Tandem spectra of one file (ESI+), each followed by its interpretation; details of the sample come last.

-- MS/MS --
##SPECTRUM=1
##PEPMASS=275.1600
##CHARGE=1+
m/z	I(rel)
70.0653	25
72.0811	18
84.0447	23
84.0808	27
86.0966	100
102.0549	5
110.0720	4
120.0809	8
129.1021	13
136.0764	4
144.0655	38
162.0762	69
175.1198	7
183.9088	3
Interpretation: Fragments: 162.0762 C6H12NO4+, 144.0655 C6H10NO3+, 86.0966 C5H12N+. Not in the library, but it fragments like Leu-Glu (CC(C)CC(N)C(=O)NC(CCC(=O)O)C(=O)O) offset by +14.0157 = +CH2. Likely C12H22N2O5, observed as [M+H]+. Likely change: one more CH2 (methylated form or homolog). The scaffold is a hypothesis. Retention time: 63 s.

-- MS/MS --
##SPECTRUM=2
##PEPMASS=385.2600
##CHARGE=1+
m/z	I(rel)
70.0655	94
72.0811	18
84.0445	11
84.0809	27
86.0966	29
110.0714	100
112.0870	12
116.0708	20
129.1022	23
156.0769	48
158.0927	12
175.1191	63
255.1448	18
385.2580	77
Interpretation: Main product ions: 175.1191 C6H15N4O2+, 156.0769 C6H10N3O2+, 110.0714 C5H8N3+, 70.0655 C4H8N+. Formula C22H32N4O2 ([M+H]+), rings plus double bonds: 9. No structure assigned. Retention time: 23 s.

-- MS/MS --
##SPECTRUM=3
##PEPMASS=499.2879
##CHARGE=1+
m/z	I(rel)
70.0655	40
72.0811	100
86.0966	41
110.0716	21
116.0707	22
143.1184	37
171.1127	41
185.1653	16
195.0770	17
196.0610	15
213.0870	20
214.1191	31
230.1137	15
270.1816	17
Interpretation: Peaks explained: 214.1191 C9H16N3O3+, 171.1127 C8H15N2O2+, 143.1184 C7H15N2O+, 86.0966 C5H12N+, 72.0811 C4H10N+, 70.0655 C4H8N+. Likely formula C22H38N6O7 ([M+H]+, ion C22H39N6O7+). (p = 0.94). Retention time: 76 s.
Ranked candidates for C22H38N6O7 [M+H]+: 11% CC(C)CC(NC(=O)CN)C(=O)NC(C(=O)NC(CC(N)=O)C(=O)N1CCCC1C(=O)O)C(C)C (in silico) | 89% something else

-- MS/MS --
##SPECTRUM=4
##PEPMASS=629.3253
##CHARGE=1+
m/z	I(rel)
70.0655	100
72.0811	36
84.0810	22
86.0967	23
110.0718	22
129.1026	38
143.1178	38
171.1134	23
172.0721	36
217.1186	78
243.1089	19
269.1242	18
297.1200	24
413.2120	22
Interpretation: Main product ions: 217.1186 C9H17N2O4+, 172.0721 C6H10N3O3+, 171.1134 C8H15N2O2+, 143.1178 C7H15N2O+, 72.0811 C4H10N+, 70.0655 C4H8N+. Likely formula C26H44N8O10 ([M+H]+, ion C26H45N8O10+). (p = 0.92). Retention time: 28 s.

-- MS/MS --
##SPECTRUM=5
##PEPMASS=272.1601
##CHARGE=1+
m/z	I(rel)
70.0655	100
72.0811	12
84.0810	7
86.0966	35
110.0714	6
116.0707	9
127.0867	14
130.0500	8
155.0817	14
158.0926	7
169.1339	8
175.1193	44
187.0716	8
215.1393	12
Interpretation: Assigned ions: 155.0817 C7H11N2O2+, 127.0867 C6H11N2O+, 86.0966 C5H12N+, 70.0655 C4H8N+. Likely formula C12H21N3O4 ([M+H]+, ion C12H22N3O4+). (p = 0.96). Retention time: 26 s.

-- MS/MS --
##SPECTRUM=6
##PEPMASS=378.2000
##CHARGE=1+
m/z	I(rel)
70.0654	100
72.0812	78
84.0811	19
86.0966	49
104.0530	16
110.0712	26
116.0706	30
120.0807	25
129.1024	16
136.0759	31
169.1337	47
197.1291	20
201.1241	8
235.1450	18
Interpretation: Ion formula C17H29N3NaO5+; adduct and structure open. This ion alone may not settle the call. (p = 0.91). Retention time: 66 s.

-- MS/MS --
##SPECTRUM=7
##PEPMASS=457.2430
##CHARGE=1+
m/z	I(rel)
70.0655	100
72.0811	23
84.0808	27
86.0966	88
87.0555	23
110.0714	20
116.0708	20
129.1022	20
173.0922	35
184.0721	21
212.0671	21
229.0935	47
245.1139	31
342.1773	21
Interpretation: Fragment formulas: 86.0966 C5H12N+, 70.0655 C4H8N+. Likely formula C19H32N6O7 ([M+H]+, ion C19H33N6O7+). (p = 0.94). Retention time: 77 s.
Ranked candidates for C19H32N6O7 [M+H]+: 11% CC(C)CC(NC(=O)C(CC(N)=O)NC(=O)C(N)CC(N)=O)C(=O)N1CCCC1C(=O)O (in silico) | 5% CCC(C)C(NC(=O)C(CC(N)=O)NC(=O)C(N)CC(N)=O)C(=O)N1CCCC1C(=O)O (in silico) | 84% something else

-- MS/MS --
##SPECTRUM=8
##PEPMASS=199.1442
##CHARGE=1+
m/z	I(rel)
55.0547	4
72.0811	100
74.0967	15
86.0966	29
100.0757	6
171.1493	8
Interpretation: Ion formula C10H19N2O2+; adduct and structure open. (p = 1.00). Retention time: 81 s.

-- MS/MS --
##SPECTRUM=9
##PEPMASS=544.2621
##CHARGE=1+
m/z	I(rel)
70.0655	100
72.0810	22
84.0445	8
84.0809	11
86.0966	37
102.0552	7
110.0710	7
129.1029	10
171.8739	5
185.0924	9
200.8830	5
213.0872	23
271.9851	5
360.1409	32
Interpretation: Fragments: 360.1409 C14H22N3O8+, 86.0966 C5H12N+, 70.0655 C4H8N+. Likely formula C23H37N5O10 ([M+H]+, ion C23H38N5O10+). (p = 0.99). Retention time: 79 s.

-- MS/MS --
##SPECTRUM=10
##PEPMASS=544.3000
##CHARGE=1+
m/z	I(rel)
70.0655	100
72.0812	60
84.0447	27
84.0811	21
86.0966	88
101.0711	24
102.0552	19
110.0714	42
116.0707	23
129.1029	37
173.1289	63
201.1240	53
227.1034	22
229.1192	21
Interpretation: Fragment formulas: 173.1289 C8H17N2O2+, 86.0966 C5H12N+, 70.0655 C4H8N+. Likely formula C24H41N5O9 ([M+H]+, ion C24H42N5O9+). (p = 0.95). Retention time: 119 s.

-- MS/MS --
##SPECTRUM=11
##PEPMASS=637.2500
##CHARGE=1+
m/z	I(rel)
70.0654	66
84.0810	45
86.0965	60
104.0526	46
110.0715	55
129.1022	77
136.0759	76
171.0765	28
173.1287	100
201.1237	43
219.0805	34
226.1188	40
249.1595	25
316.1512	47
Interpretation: Assigned ions: 316.1512 C13H22N3O6+, 173.1287 C8H17N2O2+, 136.0759 C8H10NO+, 110.0715 C5H8N3+, 86.0965 C5H12N+, 70.0654 C4H8N+. Likely formula C24H40N6O12S ([M+H]+, ion C24H41N6O12S+). (p = 0.92). Retention time: 125 s.
Ranked candidates for C24H40N6O12S [M+H]+: 19% CSCCC(NC(=O)C(CC(=O)O)NC(=O)C(CC(C)C)NC(=O)C(N)CO)C(=O)NC(CC(=O)O)C(=O)NCC(=O)O (in silico) | 81% something else

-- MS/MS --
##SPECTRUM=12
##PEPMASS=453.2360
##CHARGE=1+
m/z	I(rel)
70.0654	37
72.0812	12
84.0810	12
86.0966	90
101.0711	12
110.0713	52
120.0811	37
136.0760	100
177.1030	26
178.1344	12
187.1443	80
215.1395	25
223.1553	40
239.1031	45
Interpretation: Main product ions: 136.0760 C8H10NO+, 86.0966 C5H12N+. Likely formula C21H32N4O7 ([M+H]+, ion C21H33N4O7+). Class: Polypeptides. (p = 0.97). Retention time: 85 s.

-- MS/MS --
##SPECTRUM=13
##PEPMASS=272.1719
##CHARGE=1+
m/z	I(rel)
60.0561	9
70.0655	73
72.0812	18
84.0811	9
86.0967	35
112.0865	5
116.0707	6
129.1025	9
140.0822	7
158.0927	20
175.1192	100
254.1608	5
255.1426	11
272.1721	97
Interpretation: Main product ions: 175.1192 C6H15N4O2+, 70.0655 C4H8N+. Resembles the [M+H]+ spectrum of 2-(2-amino-5-carbamimidamidopentanamido)-3-methylpentanoic acid (CCC(C)C(NC(=O)C(N)CCCN=C(N)N)C(=O)O, m/z 288.2030); the precursor differs by -CH4. Ion C11H22N5O3+, neutral C11H21N5O3. Treat the relationship as a lead only. Retention time: 81 s.

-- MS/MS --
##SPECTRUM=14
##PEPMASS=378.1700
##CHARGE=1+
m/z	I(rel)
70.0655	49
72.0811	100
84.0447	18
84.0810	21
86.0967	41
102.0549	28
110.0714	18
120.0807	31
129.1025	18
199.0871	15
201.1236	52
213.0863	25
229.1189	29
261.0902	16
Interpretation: Peaks explained: 229.1189 C10H17N2O4+, 201.1236 C9H17N2O3+, 120.0807 C8H10N+, 86.0967 C5H12N+, 72.0811 C4H10N+, 70.0655 C4H8N+. Likely formula C15H27N3O6S ([M+H]+, ion C15H28N3O6S+). (p = 0.98). Retention time: 57 s.
Ranked candidates for C15H27N3O6S [M+H]+: 50% Val-Glu-Met, CSCCC(NC(=O)C(CCC(=O)O)NC(=O)C(N)C(C)C)C(=O)O | 50% something else

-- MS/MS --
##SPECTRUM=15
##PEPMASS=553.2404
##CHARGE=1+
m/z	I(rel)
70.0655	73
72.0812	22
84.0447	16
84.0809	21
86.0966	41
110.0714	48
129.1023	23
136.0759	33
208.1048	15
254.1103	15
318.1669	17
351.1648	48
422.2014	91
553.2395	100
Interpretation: Fragment formulas: 136.0759 C8H10NO+, 110.0714 C5H8N3+, 86.0966 C5H12N+, 84.0809 C5H10N+, 72.0812 C4H10N+, 70.0655 C4H8N+. Best formula C20H37N6O10P as [M+H]+; not identified further. Retention time: 133 s.

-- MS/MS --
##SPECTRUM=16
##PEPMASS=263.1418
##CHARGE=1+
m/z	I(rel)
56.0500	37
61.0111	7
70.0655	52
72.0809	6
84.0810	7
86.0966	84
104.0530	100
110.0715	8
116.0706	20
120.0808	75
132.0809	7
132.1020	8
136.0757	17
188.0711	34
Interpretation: Fragments: 120.0808 C8H10N+, 116.0706 C5H10NO2+, 104.0530 C4H10NS+, 86.0966 C5H12N+, 70.0655 C4H8N+, 56.0500 C3H6N+. Likely formula C11H22N2O3S ([M+H]+, ion C11H23N2O3S+). Class: Carboxylic acids and derivatives. (p = 0.95). Retention time: 80 s.
Ranked candidates for C11H22N2O3S [M+H]+: 42% methionylisoleucine, CCC(C)C(NC(=O)C(N)CCSC)C(=O)O | 58% something else

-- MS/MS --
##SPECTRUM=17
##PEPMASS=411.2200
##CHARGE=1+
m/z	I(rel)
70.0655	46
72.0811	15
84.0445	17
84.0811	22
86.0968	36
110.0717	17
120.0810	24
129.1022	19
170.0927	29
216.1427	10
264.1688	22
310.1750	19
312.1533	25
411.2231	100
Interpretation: Peaks explained: 170.0927 C7H12N3O2+, 86.0968 C5H12N+, 70.0655 C4H8N+. Likely formula C17H32N4O6 ([M+Na]+, ion C17H32N4NaO6+). (p = 0.93). Retention time: 74 s.

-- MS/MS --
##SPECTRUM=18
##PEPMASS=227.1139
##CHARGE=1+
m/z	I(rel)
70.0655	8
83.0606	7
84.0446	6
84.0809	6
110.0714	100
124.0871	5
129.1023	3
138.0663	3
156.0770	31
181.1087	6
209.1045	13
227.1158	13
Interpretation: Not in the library, but it fragments like Histidinyl-Isoleucine (CCC(C)C(NC(=O)C(N)Cc1c[nH]cn1)C(=O)O) offset by -42.0470 = -C3H6. Formula C9H14N4O3, [M+H]+. The link is tentative. Retention time: 16 s.

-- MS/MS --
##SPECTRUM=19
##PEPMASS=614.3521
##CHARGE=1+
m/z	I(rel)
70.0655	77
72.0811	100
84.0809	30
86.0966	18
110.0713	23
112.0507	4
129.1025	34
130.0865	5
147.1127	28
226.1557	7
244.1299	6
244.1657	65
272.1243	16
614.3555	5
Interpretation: Fragments: 244.1657 C11H22N3O3+, 84.0809 C5H10N+, 72.0811 C4H10N+, 70.0655 C4H8N+. Likely formula C27H47N7O9 ([M+H]+, ion C27H48N7O9+). (p = 0.99). Retention time: 32 s.

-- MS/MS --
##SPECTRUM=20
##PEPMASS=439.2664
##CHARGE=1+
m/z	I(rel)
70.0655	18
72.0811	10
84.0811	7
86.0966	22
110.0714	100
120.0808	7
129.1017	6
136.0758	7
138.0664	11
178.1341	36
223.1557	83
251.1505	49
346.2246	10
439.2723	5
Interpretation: Assigned ions: 251.1505 C12H19N4O2+, 223.1557 C11H19N4O+, 178.1341 C10H16N3+, 110.0714 C5H8N3+. Likely formula C20H34N6O5 ([M+H]+, ion C20H35N6O5+). (p = 0.99). Retention time: 38 s.

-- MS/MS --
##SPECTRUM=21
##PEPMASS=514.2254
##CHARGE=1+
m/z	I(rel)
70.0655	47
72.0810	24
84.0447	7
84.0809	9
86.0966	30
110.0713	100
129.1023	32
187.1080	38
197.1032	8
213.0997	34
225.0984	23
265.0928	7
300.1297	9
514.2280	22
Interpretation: Main product ions: 110.0713 C5H8N3+, 70.0655 C4H8N+. Likely formula C20H31N7O9 ([M+H]+, ion C20H32N7O9+). (p = 0.96). Retention time: 72 s.
Ranked candidates for C20H31N7O9 [M+H]+: 21% CC(C)C(NC(=O)C(N)CC(=O)O)C(=O)NC(CO)C(=O)NC(Cc1cnc[nH]1)C(=O)NCC(=O)O (in silico) | 79% something else

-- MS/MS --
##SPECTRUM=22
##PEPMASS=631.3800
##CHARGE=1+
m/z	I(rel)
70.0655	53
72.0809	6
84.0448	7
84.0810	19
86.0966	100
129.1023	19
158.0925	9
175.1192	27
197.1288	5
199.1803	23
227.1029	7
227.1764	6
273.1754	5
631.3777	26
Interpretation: Ion formula C27H51N8O9+; adduct and structure open. (p = 0.94). Retention time: 41 s.

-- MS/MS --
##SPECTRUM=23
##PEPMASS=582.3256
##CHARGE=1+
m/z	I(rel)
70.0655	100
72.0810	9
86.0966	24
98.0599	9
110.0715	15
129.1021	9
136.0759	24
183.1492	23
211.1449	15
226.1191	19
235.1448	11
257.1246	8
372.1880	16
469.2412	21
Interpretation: Peaks explained: 183.1492 C10H19N2O+, 136.0759 C8H10NO+, 86.0966 C5H12N+, 70.0655 C4H8N+. Likely formula C26H43N7O8 ([M+H]+, ion C26H44N7O8+). (p = 0.99). Retention time: 29 s.

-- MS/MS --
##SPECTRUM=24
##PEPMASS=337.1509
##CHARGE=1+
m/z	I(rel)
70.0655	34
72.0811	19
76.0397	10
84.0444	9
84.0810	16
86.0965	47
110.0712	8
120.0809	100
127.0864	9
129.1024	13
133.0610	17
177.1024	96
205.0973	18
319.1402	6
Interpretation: Assigned ions: 177.1024 C10H13N2O+, 120.0809 C8H10N+. Ion formula C15H21N4O5+; adduct and structure open. (p = 1.00). Retention time: 34 s.

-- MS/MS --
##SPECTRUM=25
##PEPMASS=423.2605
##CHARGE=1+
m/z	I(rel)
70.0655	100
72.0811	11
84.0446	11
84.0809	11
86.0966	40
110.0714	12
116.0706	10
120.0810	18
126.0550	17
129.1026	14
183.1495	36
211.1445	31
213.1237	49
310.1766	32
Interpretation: Fragments: 213.1237 C10H17N2O3+, 70.0655 C4H8N+. Likely formula C21H34N4O5 ([M+H]+, ion C21H35N4O5+). Class: Polypeptides. (p = 0.99). Retention time: 82 s.
Ranked candidates for C21H34N4O5 [M+H]+: 12% CC(C)CC(N)C(=O)N1CCCC1C(=O)N1CCCC1C(=O)N1CCCC1C(=O)O (in silico) | 9% CCC(C)C(N)C(=O)N1CCCC1C(=O)N1CCCC1C(=O)N1CCCC1C(=O)O (in silico) | 79% something else

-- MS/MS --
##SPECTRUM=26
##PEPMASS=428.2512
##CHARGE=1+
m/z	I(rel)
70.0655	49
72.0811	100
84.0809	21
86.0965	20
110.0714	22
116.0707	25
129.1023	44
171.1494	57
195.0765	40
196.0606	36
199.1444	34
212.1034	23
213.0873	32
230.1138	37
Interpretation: Fragments: 195.0765 C9H11N2O3+, 171.1494 C9H19N2O+, 72.0811 C4H10N+, 70.0655 C4H8N+. Likely formula C19H33N5O6 ([M+H]+, ion C19H34N5O6+). (p = 0.99). Retention time: 29 s.
Ranked candidates for C19H33N5O6 [M+H]+: 20% CC(C)C(N)C(=O)NC(C(=O)NC(CC(N)=O)C(=O)N1CCCC1C(=O)O)C(C)C (in silico) | 80% something else

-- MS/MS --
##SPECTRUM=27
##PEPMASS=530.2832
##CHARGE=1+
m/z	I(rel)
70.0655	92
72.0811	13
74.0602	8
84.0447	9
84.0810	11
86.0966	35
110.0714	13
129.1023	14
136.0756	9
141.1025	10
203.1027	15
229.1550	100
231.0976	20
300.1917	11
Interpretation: Fragment formulas: 229.1550 C11H21N2O3+, 70.0655 C4H8N+. Likely formula C23H39N5O9 ([M+H]+, ion C23H40N5O9+). (p = 0.98). Retention time: 128 s.

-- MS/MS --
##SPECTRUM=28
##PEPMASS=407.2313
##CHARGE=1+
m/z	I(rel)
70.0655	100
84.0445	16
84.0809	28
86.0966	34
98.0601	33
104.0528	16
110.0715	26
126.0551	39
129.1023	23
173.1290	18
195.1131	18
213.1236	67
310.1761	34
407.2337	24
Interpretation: Main product ions: 310.1761 C15H24N3O4+, 213.1236 C10H17N2O3+, 126.0551 C6H8NO2+, 98.0601 C5H8NO+, 86.0966 C5H12N+, 70.0655 C4H8N+. Likely formula C20H30N4O5 ([M+H]+, ion C20H31N4O5+). (p = 0.91). Retention time: 28 s.
Ranked candidates for C20H30N4O5 [M+H]+: 22% O=C(O)C1CCCN1C(=O)C1CCCN1C(=O)C1CCCN1C(=O)C1CCCN1 (in silico) | 78% something else

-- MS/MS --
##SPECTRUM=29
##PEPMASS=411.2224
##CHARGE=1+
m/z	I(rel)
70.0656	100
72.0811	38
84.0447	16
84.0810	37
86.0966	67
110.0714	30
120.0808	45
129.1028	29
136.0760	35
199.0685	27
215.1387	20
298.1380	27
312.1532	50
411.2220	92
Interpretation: Ion formula C19H31N4O6+; adduct and structure open. Possibly formed in the source. (p = 0.93). Retention time: 120 s.

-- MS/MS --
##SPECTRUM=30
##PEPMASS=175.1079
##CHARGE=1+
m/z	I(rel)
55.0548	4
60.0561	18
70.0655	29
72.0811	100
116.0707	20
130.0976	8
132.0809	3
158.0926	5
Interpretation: Assigned ions: 116.0707 C5H10NO2+, 72.0811 C4H10N+, 70.0655 C4H8N+, 55.0548 C4H7+. Likely formula C7H14N2O3 ([M+H]+, ion C7H15N2O3+). (p = 0.95). Retention time: 62 s.
Ranked candidates for C7H14N2O3 [M+H]+: 48% Gly-Val, CC(C)C(NC(=O)CN)C(=O)O | 52% something else

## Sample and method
Source: Mus musculus
MS platform: Q Exactive
Extract: methanol-water (1:1)
Method: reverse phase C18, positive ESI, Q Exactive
Material: jejunum
Data set: ABX 3D Mouse Plates 1-16
